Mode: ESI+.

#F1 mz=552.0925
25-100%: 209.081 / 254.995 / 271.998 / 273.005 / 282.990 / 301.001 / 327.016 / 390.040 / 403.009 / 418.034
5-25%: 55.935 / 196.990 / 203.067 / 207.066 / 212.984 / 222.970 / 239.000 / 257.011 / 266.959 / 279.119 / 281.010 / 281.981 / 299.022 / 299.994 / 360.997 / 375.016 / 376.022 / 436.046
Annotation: No annotation. Observed at 2.6 min.

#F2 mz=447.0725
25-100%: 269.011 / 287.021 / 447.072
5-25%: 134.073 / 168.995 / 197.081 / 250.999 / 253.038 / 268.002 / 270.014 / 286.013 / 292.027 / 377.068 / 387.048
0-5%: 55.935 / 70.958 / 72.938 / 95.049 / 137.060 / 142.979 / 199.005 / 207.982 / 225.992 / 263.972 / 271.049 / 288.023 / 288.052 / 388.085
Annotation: Not annotated. Observed at 2.7 min.

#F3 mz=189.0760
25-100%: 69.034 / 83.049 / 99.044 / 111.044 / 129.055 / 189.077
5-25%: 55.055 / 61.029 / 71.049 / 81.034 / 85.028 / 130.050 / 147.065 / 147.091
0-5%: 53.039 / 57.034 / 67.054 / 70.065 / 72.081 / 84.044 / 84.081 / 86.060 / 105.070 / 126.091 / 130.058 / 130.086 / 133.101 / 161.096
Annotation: Composition C8H13O5+; not identified further. Observed at 0.3 min.
Peaks:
  55.055 = C4H7+
  61.029 = C2H5O2+
  69.034 = C4H5O+
  71.049 = C4H7O+
  81.034 = C5H5O+
  83.049 = C5H7O+
  85.028 = C4H5O2+
  99.044 = C5H7O2+
  111.044 = C6H7O2+
  129.055 = C6H9O3+
  147.065 = C6H11O4+
  189.077 = C8H13O5+ (precursor)

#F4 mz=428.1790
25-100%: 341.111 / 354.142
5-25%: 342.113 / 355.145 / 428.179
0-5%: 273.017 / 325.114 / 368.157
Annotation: Unknown. Observed at 0.7 min.

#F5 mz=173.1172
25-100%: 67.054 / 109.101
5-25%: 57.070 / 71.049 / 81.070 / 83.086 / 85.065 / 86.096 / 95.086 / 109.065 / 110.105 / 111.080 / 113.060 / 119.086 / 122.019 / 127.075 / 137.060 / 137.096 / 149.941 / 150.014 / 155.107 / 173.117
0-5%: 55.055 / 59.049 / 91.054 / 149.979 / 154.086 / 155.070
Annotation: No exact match. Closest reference: FA 9:2 ([M+H]+ 155.1067), shifted by +18.0106 (+H2O). That gives C9H17O3+. The formula is firmer than the structure. Observed at 1.0 min.
Peaks:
  55.055 = C4H7+
  57.070 = C4H9+
  59.049 = C3H7O+
  67.054 = C5H7+
  71.049 = C4H7O+
  81.070 = C6H9+
  83.086 = C6H11+
  85.065 = C5H9O+
  91.054 = C7H7+
  95.086 = C7H11+
  109.065 = C7H9O+
  109.101 = C8H13+
  111.080 = C7H11O+
  113.060 = C6H9O2+
  119.086 = C9H11+
  127.075 = C7H11O2+
  137.096 = C9H13O+
  155.107 = C9H15O2+
  173.117 = C9H17O3+ (precursor)

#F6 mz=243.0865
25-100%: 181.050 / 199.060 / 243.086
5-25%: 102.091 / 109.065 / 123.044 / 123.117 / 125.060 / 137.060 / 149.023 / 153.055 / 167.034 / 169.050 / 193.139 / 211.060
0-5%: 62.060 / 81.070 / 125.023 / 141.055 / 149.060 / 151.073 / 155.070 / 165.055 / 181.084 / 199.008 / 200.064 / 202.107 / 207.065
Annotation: Likely formula C11H14O6 ([M+H]+, ion C11H15O6+). Observed at 1.2 min.
Peaks:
  81.070 = C6H9+
  109.065 = C7H9O+
  123.044 = C7H7O2+
  125.023 = C6H5O3+
  125.060 = C7H9O2+
  137.060 = C8H9O2+
  149.023 = C8H5O3+
  153.055 = C8H9O3+
  167.034 = C8H7O4+
  169.050 = C8H9O4+
  181.050 = C9H9O4+
  199.060 = C9H11O5+
  211.060 = C10H11O5+
  243.086 = C11H15O6+ (precursor)

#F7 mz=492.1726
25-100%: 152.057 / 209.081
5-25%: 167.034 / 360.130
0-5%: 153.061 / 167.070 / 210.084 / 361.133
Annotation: Likely formula C21H25N5O9 ([M+H]+, ion C21H26N5O9+). Class: Purine nucleosides. Observed at 2.4 min.
Peaks:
  152.057 = C5H6N5O+
  167.034 = C8H7O4+
  167.070 = C9H11O3+
  209.081 = C11H13O4+
  360.130 = C16H18N5O5+

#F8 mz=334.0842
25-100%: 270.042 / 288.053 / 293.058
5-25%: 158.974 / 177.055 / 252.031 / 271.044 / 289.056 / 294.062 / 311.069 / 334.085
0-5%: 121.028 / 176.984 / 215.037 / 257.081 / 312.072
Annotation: Unknown. Observed at 2.3 min.

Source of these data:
Source: Alternaria
MS platform: Q Exactive
Method: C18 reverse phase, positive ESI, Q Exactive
Time: 3 weeks
Material: fungal culture extract
Extract: ethyl acetate
Study: Chemical and Genetic Fungal Diversity
